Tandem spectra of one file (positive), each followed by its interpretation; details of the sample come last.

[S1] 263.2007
95.086, 50 C7H11+ (loss of C10H16O2)
97.101, 233 C7H13+ (loss of C10H14O2)
107.049, 59 C7H7O+ (loss of C10H20O)
109.101, 42 C8H13+ (loss of C9H14O2)
123.081, 27 C8H11O+ (loss of C9H16O)
123.117, 158 C9H15+ (loss of C8H12O2)
132.138, 70
133.065, 178 C9H9O+ (loss of C8H18O)
135.080, 277 C9H11O+ (loss of C8H16O)
137.096, 19
137.132, 24
147.080, 20
149.096, 62 C10H13O+ (loss of C7H14O)
151.076, 82 C9H11O2+ (loss of C8H16)
161.096, 616 C11H13O+ (loss of C6H14O)
163.112, 92 C11H15O+ (loss of C6H12O)
165.091, 25 C10H13O2+ (loss of C7H14)
175.112, 48 C12H15O+ (loss of C5H12O)
179.107, 25 C11H15O2+ (loss of C6H12)
189.127, 27 C13H17O+ (loss of C4H10O)
193.122, 28 C12H17O2+ (loss of C5H10)
235.169, 30 C15H23O2+ (loss of C2H4)
245.191, 22
245.227, 43
263.201, 999 precursor
The ion is C17H27O2+. Elutes at 22.0 min.

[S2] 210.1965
96.081, 42 C6H10N+ (loss of C6H14N2)
98.096, 182 C6H12N+ (loss of C6H12N2)
113.107, 108 C6H13N2+ (loss of C6H11N)
138.128, 423 C9H16N+ (loss of C3H8N2)
150.091, 41
153.138, 999 C9H17N2+ (loss of C3H7N)
164.106, 42
193.170, 79 C12H21N2+ (loss of NH3)
210.196, 186 precursor
Likely formula C12H23N3 ([M+H]+, ion C12H24N3+). Elutes at 22.1 min.

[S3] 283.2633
93.070, 33 C7H9+ (loss of C11H26O2)
95.086, 216 C7H11+ (loss of C11H24O2)
97.065, 21 C6H9O+ (loss of C12H26O)
97.101, 107 C7H13+ (loss of C11H22O2)
99.080, 40 C6H11O+ (loss of C12H24O)
107.086, 66 C8H11+ (loss of C10H24O2)
109.101, 229 C8H13+ (loss of C10H22O2)
111.081, 33 C7H11O+ (loss of C11H24O)
111.117, 48 C8H15+ (loss of C10H20O2)
113.096, 35 C7H13O+ (loss of C11H22O)
121.101, 103 C9H13+ (loss of C9H22O2)
123.117, 118 C9H15+ (loss of C9H20O2)
125.096, 33 C8H13O+ (loss of C10H22O)
125.132, 19 C9H17+ (loss of C9H18O2)
127.111, 33 C8H15O+ (loss of C10H20O)
129.091, 15 C7H13O2+ (loss of C11H22)
135.117, 89 C10H15+ (loss of C8H20O2)
137.132, 48 C10H17+ (loss of C8H18O2)
139.112, 25 C9H15O+ (loss of C9H20O)
141.128, 25 C9H17O+ (loss of C9H18O)
149.132, 77 C11H17+ (loss of C7H18O2)
151.148, 46 C11H19+ (loss of C7H16O2)
155.143, 16 C10H19O+ (loss of C8H16O)
163.148, 49
165.164, 16 C12H21+ (loss of C6H14O2)
177.163, 23
191.179, 23
207.210, 14 C15H27+ (loss of C3H8O2)
213.128, 11
227.143, 16
241.160, 12
247.242, 39 C18H31+ (loss of 2 H2O)
251.250, 11
264.267, 12
265.252, 35 C18H33O+ (loss of H2O)
283.263, 999 precursor
Likely formula C18H34O2 ([M+H]+, ion C18H35O2+). Elutes at 22.2 min.

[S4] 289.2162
95.086, 25
109.101, 42 C8H13+ (loss of C11H16O2)
121.028, 21
121.101, 32 C9H13+ (loss of C10H16O2)
123.117, 35 C9H15+ (loss of C10H14O2)
125.133, 25
135.080, 85 C9H11O+ (loss of C10H18O)
135.117, 20
149.060, 470 C9H9O2+ (loss of C10H20)
149.096, 26 C10H13O+ (loss of C9H16O)
149.133, 31 C11H17+ (loss of C8H12O2)
151.075, 25
163.112, 23
163.148, 34 C12H19+ (loss of C7H10O2)
167.143, 21
173.096, 25
175.112, 27 C12H15O+ (loss of C7H14O)
177.091, 100 C11H13O2+ (loss of C8H16)
177.164, 36 C13H21+ (loss of C6H8O2)
187.112, 27 C13H15O+ (loss of C6H14O)
189.127, 26 C13H17O+ (loss of C6H12O)
191.107, 645 C12H15O2+ (loss of C7H14)
201.127, 38 C14H17O+ (loss of C5H12O)
203.143, 22
205.122, 62 C13H17O2+ (loss of C6H12)
215.143, 67 C15H19O+ (loss of C4H10O)
219.138, 51 C14H19O2+ (loss of C5H10)
233.154, 47 C15H21O2+ (loss of C4H8)
271.206, 90 C19H27O+ (loss of H2O)
289.216, 999 precursor
The ion is C19H29O2+. Elutes at 22.2 min.

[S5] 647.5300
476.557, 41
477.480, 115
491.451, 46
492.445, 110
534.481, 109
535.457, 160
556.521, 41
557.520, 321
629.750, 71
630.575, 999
Not annotated. Elutes at 22.6 min.

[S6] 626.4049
133.065, 44 C9H9O+
135.080, 525 C9H11O+
173.096, 213 C12H13O+
191.106, 34
235.133, 35
253.144, 65 C14H21O4+
285.148, 394 C18H21O3+
309.206, 128 C18H29O4+
341.211, 999 C22H29O3+
Likely formula C37H52O7 ([M+NH4]+, ion C37H56NO7+). Likely class: Benzene and substituted derivatives. Elutes at 22.9 min.

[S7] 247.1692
107.085, 20 C8H11+ (loss of C8H12O2)
109.101, 24 C8H13+ (loss of C8H10O2)
121.065, 9
121.101, 12 C9H13+ (loss of C7H10O2)
123.044, 15 C7H7O2+ (loss of C9H16)
125.096, 14 C8H13O+ (loss of C8H10O)
135.080, 64 C9H11O+ (loss of C7H12O)
135.117, 12 C10H15+ (loss of C6H8O2)
149.060, 42 C9H9O2+ (loss of C7H14)
149.096, 161 C10H13O+ (loss of C6H10O)
149.133, 11 C11H17+ (loss of C5H6O2)
151.075, 244 C9H11O2+ (loss of C7H12)
163.075, 13 C10H11O2+ (loss of C6H12)
163.112, 16 C11H15O+ (loss of C5H8O)
163.148, 11 C12H19+ (loss of C4H4O2)
165.091, 39 C10H13O2+ (loss of C6H10)
173.096, 10 C12H13O+ (loss of C4H10O)
177.091, 136 C11H13O2+ (loss of C5H10)
177.127, 20 C12H17O+ (loss of C4H6O)
177.164, 10 C13H21+ (loss of C3H2O2)
179.106, 8
187.112, 9
189.127, 9
191.107, 91 C12H15O2+ (loss of C4H8)
191.179, 8
201.127, 14 C14H17O+ (loss of C2H6O)
203.143, 11 C14H19O+ (loss of C2H4O)
205.158, 10
219.138, 13 C14H19O2+ (loss of C2H4)
219.174, 15 C15H23O+ (loss of CO)
229.159, 50 C16H21O+ (loss of H2O)
247.169, 999 precursor
The ion is C16H23O2+. Elutes at 22.9 min.

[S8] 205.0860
91.054, 37
93.070, 81 C7H9+ (loss of C5H4O3)
95.086, 58
97.101, 32
107.049, 248 C7H7O+ (loss of C5H6O2)
107.086, 203 C8H11+ (loss of C4H2O3)
109.101, 120
121.029, 33
121.065, 78 C8H9O+ (loss of C4H4O2)
121.101, 289 C9H13+ (loss of C3O3)
123.117, 78
126.128, 45
131.086, 33
134.117, 51
135.080, 999 C9H11O+ (loss of C3H2O2)
135.117, 389
145.101, 32
148.112, 165
149.060, 166 C9H9O2+ (loss of C3H4O)
149.096, 177 C10H13O+ (loss of C2O2)
149.133, 373
159.080, 92 C11H11O+ (loss of CH2O2)
159.116, 71
161.134, 31
162.128, 134
163.076, 34
163.112, 115
163.148, 104
176.115, 42
177.055, 59 C10H9O3+ (loss of C2H4)
177.091, 221 C11H13O2+ (loss of CO)
177.128, 152
187.113, 98
188.144, 74
188.164, 172
The ion is C12H13O3+. Elutes at 23.1 min.

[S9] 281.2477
95.086, 572 C7H11+ (loss of C11H22O2)
97.101, 223 C7H13+ (loss of C11H20O2)
109.065, 75 C7H9O+ (loss of C11H24O)
109.101, 687 C8H13+ (loss of C10H20O2)
111.117, 143 C8H15+ (loss of C10H18O2)
113.060, 302 C6H9O2+ (loss of C12H24)
121.101, 86 C9H13+ (loss of C9H20O2)
123.080, 160 C8H11O+ (loss of C10H22O)
123.117, 611 C9H15+ (loss of C9H18O2)
127.075, 139 C7H11O2+ (loss of C11H22)
135.117, 94 C10H15+ (loss of C8H18O2)
137.096, 154 C9H13O+ (loss of C9H20O)
137.132, 419 C10H17+ (loss of C8H16O2)
141.091, 117 C8H13O2+ (loss of C10H20)
149.133, 71 C11H17+ (loss of C7H16O2)
151.111, 105 C10H15O+ (loss of C8H18O)
151.148, 405 C11H19+ (loss of C7H14O2)
155.106, 153 C9H15O2+ (loss of C9H18)
161.133, 89
165.127, 134 C11H17O+ (loss of C7H16O)
165.164, 208 C12H21+ (loss of C6H12O2)
169.122, 77 C10H17O2+ (loss of C8H16)
175.148, 63
179.143, 159 C12H19O+ (loss of C6H14O)
179.179, 168 C13H23+ (loss of C5H10O2)
183.138, 119 C11H19O2+ (loss of C7H14)
189.163, 90
193.159, 113 C13H21O+ (loss of C5H12O)
197.153, 121 C12H21O2+ (loss of C6H12)
207.174, 111 C14H23O+ (loss of C4H10O)
235.242, 240 C17H31+ (loss of CH2O2)
245.226, 185 C18H29+ (loss of 2 H2O)
246.230, 218
263.237, 559 C18H31O+ (loss of H2O)
264.240, 305
281.246, 999 precursor
The ion is C18H33O2+. Elutes at 23.1 min.

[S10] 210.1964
96.081, 31
98.096, 179 C6H12N+ (loss of C6H12N2)
113.107, 113 C6H13N2+ (loss of C6H11N)
138.128, 414 C9H16N+ (loss of C3H8N2)
148.112, 35
150.091, 43
153.138, 999 C9H17N2+ (loss of C3H7N)
193.170, 82 C12H21N2+ (loss of NH3)
210.196, 203 precursor
Likely formula C12H23N3 ([M+H]+, ion C12H24N3+). Elutes at 23.2 min.

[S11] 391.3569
95.086, 509 C7H11+
97.065, 420 C6H9O+
97.101, 457 C7H13+
99.080, 34
107.085, 133 C8H11+
109.101, 999 C8H13+
111.080, 34
111.117, 338 C8H15+
119.085, 102 C9H11+
121.101, 140 C9H13+
123.080, 205 C8H11O+
123.117, 680 C9H15+
125.096, 244 C8H13O+
125.132, 90 C9H17+
127.112, 156 C8H15O+
133.101, 45 C10H13+
135.080, 59 C9H11O+
135.117, 85 C10H15+
137.132, 338 C10H17+
139.111, 40 C9H15O+
149.023, 173
149.059, 106
149.132, 170 C11H17+
151.148, 353 C11H19+
163.148, 61 C12H19+
165.164, 106 C12H21+
167.143, 39
177.163, 36
179.179, 37
191.179, 71 C14H23+
193.194, 42 C14H25+ (loss of C12H22O2)
292.301, 33
307.186, 49
391.357, 283 precursor
Formula only (level 4): ion C26H47O2+; adduct uncertain. Elutes at 23.2 min.

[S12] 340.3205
109.101, 27
267.268, 38 C18H35O+ (loss of C3H7NO)
298.311, 873 C19H40NO+ (loss of C2H2O)
312.326, 278 C20H42NO+ (loss of CO)
340.321, 999 precursor
The ion is C21H42NO2+. Elutes at 23.3 min.
Ranked candidates for C21H41NO2 [M+H]+: N-acetyl-N-methyloctadecanamide, CCCCCCCCCCCCCCCCCC(=O)N(C)C(C)=O (0.10); not listed (0.90)

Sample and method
Sample origin: Homo sapiens
MS platform: LTQ Orbitrap Velos
Time: 36 h
Material: primary human airway epithelial cells
Treatment: mock infection
Method: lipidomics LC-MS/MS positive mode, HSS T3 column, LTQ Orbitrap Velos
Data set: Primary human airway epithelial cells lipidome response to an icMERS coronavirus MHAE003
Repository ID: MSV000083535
